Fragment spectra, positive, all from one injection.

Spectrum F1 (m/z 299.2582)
strong (>30%): 55.0548 [C4H7+] 57.0704 [C4H9+] 69.0703 [C5H9+] 71.0858 [C5H11+] 81.0702 [C6H9+] 83.0858 [C6H11+] 95.0855 [C7H11+] 97.1013 [C7H13+] 109.1012 [C8H13+ (loss of C10H22O3)] 111.1170 [C8H15+ (loss of C10H20O3)] 113.0960 [C7H13O+ (loss of C11H22O2)] 123.1167 [C9H15+ (loss of C9H20O3)] 263.2375 [C18H31O+ (loss of 2 H2O)] 299.2581 [C18H35O3+ precursor]
medium (5-30%): 57.0340 [C3H5O+] 67.0546 [C5H7+] 71.0494 [C4H7O+] 85.0650 [C5H9O+] 85.1014 [C6H13+] 93.0697 [C7H9+] 99.0805 [C6H11O+] 107.0854 [C8H11+ (loss of C10H24O3)] 121.1010 [C9H13+ (loss of C9H22O3)] 125.1324 [C9H17+ (loss of C9H18O3)] 133.1013 [C10H13+ (loss of C8H22O3)] 135.1171 [C10H15+ (loss of C8H20O3)] 137.1326 [C10H17+ (loss of C8H18O3)] 147.1169 [C11H15+ (loss of C7H20O3)] 149.1326 [C11H17+ (loss of C7H18O3)] 151.1121 [C10H15O+ (loss of C8H20O2)] 161.1331 [C12H17+ (loss of C6H18O3)] 163.1487 [C12H19+ (loss of C6H16O3)] 179.1428 245.2263 [C18H29+ (loss of 3 H2O)] 253.2523 [C17H33O+ (loss of CH2O2)] 281.2469 [C18H33O2+ (loss of H2O)]
The ion is C18H35O3+. (p = 1.00). Retention 718 s.

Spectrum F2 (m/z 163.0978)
strong (>30%): 54.0344 [C3H4N+ (loss of C5H7N3)] 81.0449 [C4H5N2+ (loss of C4H6N2)] 163.0979 [C8H11N4+ precursor]
medium (5-30%): 82.0527 98.0714 [C4H8N3+ (loss of C4H3N)] 122.0714 [C6H8N3+ (loss of C2H3N)] 123.0793 140.0818
weak (<5%): 99.0554
The ion is C8H11N4+. (p = 1.00). Retention 745 s.

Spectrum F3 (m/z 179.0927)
strong (>30%): 137.0822 [C6H9N4+ (loss of C2H2O)]
medium (5-30%): 95.0604 [C5H7N2+ (loss of C3H4N2O)] 179.0928 [C8H11N4O+ precursor]
weak (<5%): 68.0497 69.0450 96.0557 97.0398 110.0715 120.0557 138.0658
The ion is C8H11N4O+. (p = 1.00). Retention 721 s.

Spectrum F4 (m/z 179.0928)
strong (>30%): 137.0822 [C6H9N4+ (loss of C2H2O)]
medium (5-30%): 95.0604 [C5H7N2+ (loss of C3H4N2O)] 179.0928 [C8H11N4O+ precursor]
weak (<5%): 68.0499 69.0450 96.0558 97.0399 110.0712 120.0556 138.0661
The ion is C8H11N4O+. (p = 1.00). Retention 715 s.

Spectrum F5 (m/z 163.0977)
strong (>30%): 54.0344 [C3H4N+ (loss of C5H7N3)] 81.0449 [C4H5N2+ (loss of C4H6N2)] 163.0980 [C8H11N4+ precursor]
medium (5-30%): 98.0714 [C4H8N3+ (loss of C4H3N)] 122.0713 [C6H8N3+ (loss of C2H3N)] 140.0818
weak (<5%): 82.0529 99.0553 123.0791
The ion is C8H11N4+. (p = 1.00). Retention 734 s.

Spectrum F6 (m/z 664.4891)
strong (>30%): 57.0704 [C4H9+] 71.0858 [C5H11+] 81.0701 [C6H9+] 95.0854 [C7H11+] 523.4722 [C33H63O4+ (loss of C2H8NO4P)]
medium (5-30%): 55.0547 [C4H7+] 67.0546 [C5H7+] 69.0701 [C5H9+] 83.0857 [C6H11+] 85.1014 [C6H13+] 97.1011 [C7H13+] 109.1013 [C8H13+] 111.1172 [C8H15+] 123.1170 [C9H15+] 211.2061 [C14H27O+] 239.2365 [C16H31O+] 254.2469 [C16H32NO+] 268.9370 378.1354 496.2706
weak (<5%): 50.9352
PE 30:0, C35H70NO8P, [M+H]+; phosphatidylethanolamine by its class-specific fragments. Only the total of carbons and double bonds is known. Retention 712 s.

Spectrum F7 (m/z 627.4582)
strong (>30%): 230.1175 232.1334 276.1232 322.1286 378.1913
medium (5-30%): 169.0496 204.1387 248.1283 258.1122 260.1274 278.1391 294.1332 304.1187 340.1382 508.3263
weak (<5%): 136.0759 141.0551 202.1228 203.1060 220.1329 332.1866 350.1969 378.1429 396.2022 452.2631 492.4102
No confident match or formula. Retention 746 s.

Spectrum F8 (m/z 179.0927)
strong (>30%): 137.0822 [C6H9N4+ (loss of C2H2O)]
medium (5-30%): 95.0604 [C5H7N2+ (loss of C3H4N2O)] 179.0928 [C8H11N4O+ precursor]
weak (<5%): 68.0498 69.0451 96.0555 97.0398 [C4H5N2O+ (loss of C4H6N2)] 110.0712 120.0556 [C6H6N3+ (loss of C2H5NO)]
The ion is C8H11N4O+. (p = 1.00). Retention 741 s.

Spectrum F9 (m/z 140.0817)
strong (>30%): 98.0713 [C4H8N3+ (loss of C2H2O)] 122.0713 [C6H8N3+ (loss of H2O)] 140.0819 [C6H10N3O+ precursor]
medium (5-30%): 58.0293 [C2H4NO+ (loss of C4H6N2)] 72.0685 99.0553 [C4H7N2O+ (loss of C2H3N)]
weak (<5%): 57.0452 [C2H5N2+ (loss of C4H5NO)] 71.0607 100.0633
The ion is C6H10N3O+. Likely class: Organonitrogen compounds. (p = 1.00). Retention 741 s.

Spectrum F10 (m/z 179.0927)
strong (>30%): 137.0822 [C6H9N4+ (loss of C2H2O)]
medium (5-30%): 95.0604 [C5H7N2+ (loss of C3H4N2O)] 179.0928 [C8H11N4O+ precursor]
weak (<5%): 68.0498 96.0556 97.0398 [C4H5N2O+ (loss of C4H6N2)] 110.0713 120.0556 [C6H6N3+ (loss of C2H5NO)] 138.0664
The ion is C8H11N4O+. (p = 1.00). Retention 736 s.

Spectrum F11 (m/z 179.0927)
strong (>30%): 137.0822 [C6H9N4+ (loss of C2H2O)]
medium (5-30%): 95.0604 [C5H7N2+ (loss of C3H4N2O)] 179.0928 [C8H11N4O+ precursor]
weak (<5%): 68.0498 96.0556 97.0397 110.0712 120.0555 [C6H6N3+ (loss of C2H5NO)] 138.0662
The ion is C8H11N4O+. (p = 1.00). Retention 731 s.

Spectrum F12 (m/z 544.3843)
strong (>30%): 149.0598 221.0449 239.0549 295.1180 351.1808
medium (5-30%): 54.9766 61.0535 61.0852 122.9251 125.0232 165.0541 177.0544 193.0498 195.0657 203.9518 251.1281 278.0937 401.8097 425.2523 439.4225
No confident match or formula. Retention 747 s.

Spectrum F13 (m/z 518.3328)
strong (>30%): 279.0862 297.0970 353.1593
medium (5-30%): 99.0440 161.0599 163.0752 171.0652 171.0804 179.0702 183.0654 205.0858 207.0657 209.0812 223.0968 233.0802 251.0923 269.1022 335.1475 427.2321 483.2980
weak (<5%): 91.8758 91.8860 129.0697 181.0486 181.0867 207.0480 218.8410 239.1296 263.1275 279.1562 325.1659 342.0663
Unknown. Retention 712 s.

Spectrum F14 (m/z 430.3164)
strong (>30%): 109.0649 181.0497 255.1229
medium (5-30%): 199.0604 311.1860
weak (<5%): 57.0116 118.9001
Not annotated. Retention 738 s.

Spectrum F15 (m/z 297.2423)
strong (>30%): 67.0546 [C5H7+] 71.0858 [C5H11+] 81.0700 [C6H9+] 95.0855 [C7H11+] 99.0804 [C6H11O+ (loss of C12H22O2)] 109.1012 [C8H13+ (loss of C10H20O3)] 279.2317 [C18H31O2+ (loss of H2O)]
medium (5-30%): 55.0547 [C4H7+] 57.0705 [C4H9+] 69.0701 [C5H9+] 83.0858 [C6H11+] 85.0650 [C5H9O+] 91.0541 [C7H7+] 93.0699 [C7H9+] 95.0493 [C6H7O+] 97.0649 [C6H9O+] 97.1011 [C7H13+] 107.0855 [C8H11+ (loss of C10H22O3)] 109.0648 [C7H9O+ (loss of C11H24O2)] 111.0805 [C7H11O+ (loss of C11H22O2)] 111.1165 [C8H15+ (loss of C10H18O3)] 113.0964 [C7H13O+ (loss of C11H20O2)] 121.1012 [C9H13+ (loss of C9H20O3)] 123.1165 [C9H15+ (loss of C9H18O3)] 133.1013 [C10H13+ (loss of C8H20O3)] 135.1168 [C10H15+ (loss of C8H18O3)] 137.1321 [C10H17+ (loss of C8H16O3)] 145.1009 [C11H13+ (loss of C7H20O3)] 147.1168 [C11H15+ (loss of C7H18O3)] 151.1485 [C11H19+ (loss of C7H14O3)] 161.1322 [C12H17+ (loss of C6H16O3)] 165.1281 [C11H17O+ (loss of C7H16O2)] 221.1900 [C15H25O+ (loss of C3H8O2)] 243.2112 [C18H27+ (loss of 3 H2O)] 261.2214 [C18H29O+ (loss of 2 H2O)] 297.2419 [C18H33O3+ precursor]
The ion is C18H33O3+. (p = 0.99). Retention 708 s.

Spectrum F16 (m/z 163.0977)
strong (>30%): 54.0344 [C3H4N+ (loss of C5H7N3)] 81.0449 [C4H5N2+ (loss of C4H6N2)] 122.0713 [C6H8N3+ (loss of C2H3N)] 140.0818 163.0978 [C8H11N4+ precursor]
medium (5-30%): 82.0526 98.0713 [C4H8N3+ (loss of C4H3N)] 123.0791
weak (<5%): 99.0554
The ion is C8H11N4+. (p = 1.00). Retention 739 s.

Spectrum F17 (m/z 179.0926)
strong (>30%): 137.0822 [C6H9N4+ (loss of C2H2O)]
medium (5-30%): 95.0604 [C5H7N2+ (loss of C3H4N2O)] 179.0928 [C8H11N4O+ precursor]
weak (<5%): 68.0498 96.0555 97.0398 110.0713 120.0556 138.0666
The ion is C8H11N4O+. (p = 1.00). Retention 752 s.

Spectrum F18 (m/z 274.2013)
strong (>30%): 99.0441 [C5H7O2+ (loss of C9H21NO2)] 127.0390 [C6H7O3+ (loss of C8H21NO)]
medium (5-30%): 145.0495 [C6H9O4+ (loss of C8H19N)] 183.1019
weak (<5%): 57.0704 70.0655
The ion is C14H28NO4+. (p = 0.98). Retention 708 s.

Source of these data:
Source given for the study: 818|Bacteroides thetaiotaomicron
Acquired on: Q Exactive
Treatment: Lettuce extract
Method: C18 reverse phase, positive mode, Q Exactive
Extract: C18 SPE, methanol-water (1:1)
Medium: PSB
Time: 0 h
Title: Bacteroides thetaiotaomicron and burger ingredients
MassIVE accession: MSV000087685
